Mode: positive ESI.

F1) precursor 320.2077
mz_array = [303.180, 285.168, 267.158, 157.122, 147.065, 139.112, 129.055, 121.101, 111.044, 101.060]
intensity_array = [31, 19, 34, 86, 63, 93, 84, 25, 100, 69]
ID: C15H30NO6+; most likely C15H26O6 as [M+NH4]+. No structure assigned. tR 4.0 min.
Annotated peaks: 101.060 C5H9O2+; 111.044 C6H7O2+; 121.101 C9H13+; 129.055 C6H9O3+; 139.112 C9H15O+; 147.065 C6H11O4+; 157.122 C9H17O2+; 303.180 C15H27O6+
Ranked candidates for C15H26O6 [M+NH4]+: 2-hydroxy-2-(8-hydroxyoctan-2-yl)-1,3-dioxonane-4,9-dione, CC(CCCCCCO)C1(O)OC(=O)CCCCC(=O)O1, p=0.08; O=C(O)CCCCCCCCOC(=O)CCCCC(=O)O (in silico), p=0.07; CC1(O)OC(=O)CCCCC(=O)OC1CCCCCCO, p=0.04; other, p=0.81

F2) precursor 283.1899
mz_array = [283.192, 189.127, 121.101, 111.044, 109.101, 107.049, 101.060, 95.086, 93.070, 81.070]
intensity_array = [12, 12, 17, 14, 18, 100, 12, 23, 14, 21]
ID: Composition C16H27O4+; not identified further. tR 4.0 min.
Annotated peaks: 81.070 C6H9+; 93.070 C7H9+; 95.086 C7H11+; 101.060 C5H9O2+; 107.049 C7H7O+; 109.101 C8H13+; 111.044 C6H7O2+; 121.101 C9H13+; 189.127 C13H17O+; 283.192 C16H27O4+ (precursor)

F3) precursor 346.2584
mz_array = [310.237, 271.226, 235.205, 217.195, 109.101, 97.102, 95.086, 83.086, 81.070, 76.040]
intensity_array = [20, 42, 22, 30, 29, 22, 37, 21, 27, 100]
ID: C18H36NO5+; most likely C18H35NO5 as [M+H]+. No structure assigned. Likely class: Carboxylic acids and derivatives. tR 4.0 min.
Annotated peaks: 76.040 C2H6NO2+; 81.070 C6H9+; 83.086 C6H11+; 95.086 C7H11+; 97.102 C7H13+; 109.101 C8H13+; 217.195 C16H25+; 235.205 C16H27O+; 271.226 C16H31O3+; 310.237 C18H32NO3+

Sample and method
Source given for the study: environmental samples
Acquired on: Q Exactive
Study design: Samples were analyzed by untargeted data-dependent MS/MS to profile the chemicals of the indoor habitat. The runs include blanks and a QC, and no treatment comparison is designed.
Material: surface swab
Extract: 50% ethanol swab
Setting: roommates apartment
Dataset: MS Human Habitat Group 4
